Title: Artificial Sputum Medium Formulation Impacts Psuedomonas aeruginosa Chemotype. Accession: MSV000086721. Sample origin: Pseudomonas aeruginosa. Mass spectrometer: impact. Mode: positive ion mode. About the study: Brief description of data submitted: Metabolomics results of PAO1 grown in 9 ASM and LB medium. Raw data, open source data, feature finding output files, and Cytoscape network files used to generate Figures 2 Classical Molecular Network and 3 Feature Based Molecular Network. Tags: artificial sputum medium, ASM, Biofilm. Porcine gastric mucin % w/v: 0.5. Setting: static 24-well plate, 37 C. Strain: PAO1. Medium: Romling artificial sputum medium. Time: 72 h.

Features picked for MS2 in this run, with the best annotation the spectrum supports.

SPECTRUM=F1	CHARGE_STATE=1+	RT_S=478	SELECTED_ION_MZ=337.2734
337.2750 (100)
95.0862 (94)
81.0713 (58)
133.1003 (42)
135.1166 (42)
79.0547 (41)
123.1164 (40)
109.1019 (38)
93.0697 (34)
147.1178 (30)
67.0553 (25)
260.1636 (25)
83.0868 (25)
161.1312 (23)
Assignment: Composition C21H37O3+; not identified further. Estimated probability 0.99.
Assigned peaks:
- m/z 79.0547 C6H7+
- m/z 93.0697 C7H9+
- m/z 95.0862 C7H11+
- m/z 109.1019 C8H13+
- m/z 123.1164 C9H15+
- m/z 133.1003 C10H13+
- m/z 135.1166 C10H15+
- m/z 337.2750 C21H37O3+ (precursor)
Possible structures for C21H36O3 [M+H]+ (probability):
- 38% Pregnanetriol, CC(O)C1(O)CCC2C3CCC4CC(O)CCC4(C)C3CCC21C
- 5% oxiran-2-ylmethyl (9Z,12Z)-octadeca-9,12-dienoate, CCCCCC=CCC=CCCCCCCCC(=O)OCC1CO1
- 4% C=C1CCC2C(C)(C(=O)OC)CCCC2(C)C1CCC(C)CCO
- 53% none of these

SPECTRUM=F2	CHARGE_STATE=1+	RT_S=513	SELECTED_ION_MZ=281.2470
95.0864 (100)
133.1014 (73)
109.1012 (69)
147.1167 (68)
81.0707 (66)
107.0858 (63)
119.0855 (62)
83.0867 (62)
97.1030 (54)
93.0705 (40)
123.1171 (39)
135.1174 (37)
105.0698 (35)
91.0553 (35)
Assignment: Composition C18H33O2+; not identified further. Likely class: Fatty Acyls. Estimated probability 1.00.
Assigned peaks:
- m/z 81.0707 C6H9+
- m/z 93.0705 C7H9+ (C11H24O2 lost)
- m/z 95.0864 C7H11+ (C11H22O2 lost)
- m/z 105.0698 C8H9+ (C10H24O2 lost)
- m/z 107.0858 C8H11+ (C10H22O2 lost)
- m/z 109.1012 C8H13+ (C10H20O2 lost)
- m/z 119.0855 C9H11+ (C9H22O2 lost)
- m/z 123.1171 C9H15+ (C9H18O2 lost)
- m/z 133.1014 C10H13+ (C8H20O2 lost)
- m/z 135.1174 C10H15+ (C8H18O2 lost)
- m/z 147.1167 C11H15+ (C7H18O2 lost)

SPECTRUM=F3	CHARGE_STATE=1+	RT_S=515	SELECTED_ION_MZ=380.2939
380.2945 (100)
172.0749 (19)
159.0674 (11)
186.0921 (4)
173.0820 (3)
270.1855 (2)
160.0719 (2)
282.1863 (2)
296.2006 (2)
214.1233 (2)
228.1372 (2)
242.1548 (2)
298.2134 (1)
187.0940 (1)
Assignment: Tentative composition C26H38NO+. Estimated probability 0.61.
Assigned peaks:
- m/z 159.0674 C10H9NO+•
- m/z 172.0749 C11H10NO+
- m/z 186.0921 C12H12NO+ (C14H26 lost)
- m/z 214.1233 C14H16NO+ (C12H22 lost)
- m/z 228.1372 C15H18NO+ (C11H20 lost)
- m/z 242.1548 C16H20NO+ (C10H18 lost)
- m/z 270.1855 C18H24NO+ (C8H14 lost)
- m/z 282.1863 C19H24NO+ (C7H14 lost)
- m/z 296.2006 C20H26NO+ (C6H12 lost)
- m/z 380.2945 C26H38NO+ (precursor)
Possible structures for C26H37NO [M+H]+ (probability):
- 19% CCCCCC=CCC=CCCCCCCCc1cc(=O)c2ccccc2[nH]1 (in silico)
- 81% none of these

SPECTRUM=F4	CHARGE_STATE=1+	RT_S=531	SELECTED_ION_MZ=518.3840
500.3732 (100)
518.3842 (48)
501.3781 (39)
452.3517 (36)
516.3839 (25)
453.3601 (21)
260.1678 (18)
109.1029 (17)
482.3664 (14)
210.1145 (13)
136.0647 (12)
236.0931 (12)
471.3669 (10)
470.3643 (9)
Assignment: Composition C31H52NO5+; not identified further. Estimated probability 0.91.
Assigned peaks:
- m/z 452.3517 C30H46NO2+ (CH6O3 lost)
- m/z 453.3601 C30H47NO2+•
- m/z 470.3643 C30H48NO3+ (CH4O2 lost)
- m/z 500.3732 C31H50NO4+ (H2O lost)
- m/z 518.3842 C31H52NO5+ (precursor)

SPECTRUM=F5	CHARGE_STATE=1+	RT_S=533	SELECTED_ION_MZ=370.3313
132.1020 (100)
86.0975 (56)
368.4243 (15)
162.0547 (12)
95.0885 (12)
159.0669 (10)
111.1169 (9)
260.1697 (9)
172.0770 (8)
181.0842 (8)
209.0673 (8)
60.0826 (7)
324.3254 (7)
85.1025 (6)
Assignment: Composition C22H44NO3+; not identified further. Estimated probability 1.00.
Assigned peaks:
- m/z 111.1169 C8H15+
- m/z 132.1020 C6H14NO2+
- m/z 324.3254 C21H42NO+ (CH2O2 lost)

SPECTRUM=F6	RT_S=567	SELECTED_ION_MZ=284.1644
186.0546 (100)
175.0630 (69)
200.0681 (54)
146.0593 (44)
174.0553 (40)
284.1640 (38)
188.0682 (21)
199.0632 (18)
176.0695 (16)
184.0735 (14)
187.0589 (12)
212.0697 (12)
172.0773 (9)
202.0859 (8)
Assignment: No confident match or formula.

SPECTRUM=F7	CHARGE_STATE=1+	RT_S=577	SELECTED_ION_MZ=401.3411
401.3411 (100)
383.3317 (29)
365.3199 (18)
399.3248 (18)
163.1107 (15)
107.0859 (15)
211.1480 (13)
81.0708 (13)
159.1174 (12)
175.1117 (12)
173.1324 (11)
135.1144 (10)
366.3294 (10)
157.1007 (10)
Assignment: Composition C27H45O2+; not identified further. Likely class: Steroids and steroid derivatives. Estimated probability 1.00.
Assigned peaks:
- m/z 81.0708 C6H9+
- m/z 107.0859 C8H11+
- m/z 157.1007 C12H13+
- m/z 159.1174 C12H15+
- m/z 163.1107 C11H15O+
- m/z 173.1324 C13H17+
- m/z 175.1117 C12H15O+
- m/z 211.1480 C16H19+ (C11H26O2 lost)
- m/z 365.3199 C27H41+ (2 H2O lost)
- m/z 366.3294 C27H42+•
- m/z 383.3317 C27H43O+ (H2O lost)
- m/z 401.3411 C27H45O2+ (precursor)

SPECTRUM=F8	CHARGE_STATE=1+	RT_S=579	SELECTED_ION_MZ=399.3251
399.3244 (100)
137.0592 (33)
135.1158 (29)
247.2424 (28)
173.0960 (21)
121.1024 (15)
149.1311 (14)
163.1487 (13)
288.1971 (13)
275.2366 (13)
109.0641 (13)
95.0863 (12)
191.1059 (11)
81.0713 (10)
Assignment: Composition C27H43O2+; not identified further. Likely class: Steroids and steroid derivatives. Estimated probability 1.00.
Assigned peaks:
- m/z 95.0863 C7H11+
- m/z 109.0641 C7H9O+
- m/z 135.1158 C10H15+
- m/z 137.0592 C8H9O2+
- m/z 163.1487 C12H19+
- m/z 173.0960 C12H13O+
- m/z 191.1059 C12H15O2+
- m/z 247.2424 C18H31+ (C9H12O2 lost)
- m/z 275.2366 C19H31O+ (C8H12O lost)
- m/z 399.3244 C27H43O2+ (precursor)
Possible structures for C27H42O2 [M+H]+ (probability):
- 9% CC(C)CCCC(C)C1CCC2C3CCC4=CC(=O)C(O)=CC4(C)C3CCC12C
- 5% Cholest-4-ene-3,6-dione, (8x,9x,14x)-, CC(C)CCCC(C)C1CCC2C3CC(=O)C4=CC(=O)CCC4(C)C3CCC12C
- 4% CC(CCCC(C)(C)O)C1CCC2C3CC=C4CC(=O)C=CC4(C)C3CCC12C
- 4% CC(C)CCCC(C)C1CCC2C3CCC45OC4C(=O)C=CC5(C)C3CCC12C
- 3% CC(C)CCCC(C)C1CCC2C3CCC4=CC(=O)CC(=O)C4(C)C3CCC12C (in silico)
- 75% none of these

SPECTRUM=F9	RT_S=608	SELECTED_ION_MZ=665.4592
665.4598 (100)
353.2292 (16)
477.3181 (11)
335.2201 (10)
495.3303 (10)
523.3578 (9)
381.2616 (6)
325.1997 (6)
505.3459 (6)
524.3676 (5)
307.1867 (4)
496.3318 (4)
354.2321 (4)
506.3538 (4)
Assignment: Not annotated.

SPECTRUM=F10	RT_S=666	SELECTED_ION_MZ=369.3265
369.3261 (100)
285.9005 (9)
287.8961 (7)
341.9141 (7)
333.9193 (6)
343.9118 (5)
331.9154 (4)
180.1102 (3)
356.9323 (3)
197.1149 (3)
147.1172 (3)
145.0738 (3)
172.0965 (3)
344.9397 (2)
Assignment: Unknown.

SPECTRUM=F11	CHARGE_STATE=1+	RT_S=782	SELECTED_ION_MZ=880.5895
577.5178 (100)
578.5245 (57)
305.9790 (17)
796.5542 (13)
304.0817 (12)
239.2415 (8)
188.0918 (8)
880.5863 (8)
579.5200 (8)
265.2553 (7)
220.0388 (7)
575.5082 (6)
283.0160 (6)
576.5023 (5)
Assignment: Ion C45H87NO13P+, likely [M+H]+ of C45H86NO13P; structure open. Likely class: Glycerophospholipids. Estimated probability 0.94.
Assigned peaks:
- m/z 188.0918 C8H14NO4+
- m/z 283.0160 C15H8O4P+
- m/z 304.0817 C15H14NO6+
- m/z 577.5178 C37H69O4+
- m/z 578.5245 C33H73NO4P+
- m/z 880.5863 C45H87NO13P+ (precursor)
Possible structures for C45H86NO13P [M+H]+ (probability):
- 30% CCCCCCCCC=CCCCCCCCC(=O)OC(COC(=O)CCCCCCCCCCCCCCC)COP(=O)(O)OCCNCC1(O)OCC(O)C(O)C1O
- 70% none of these
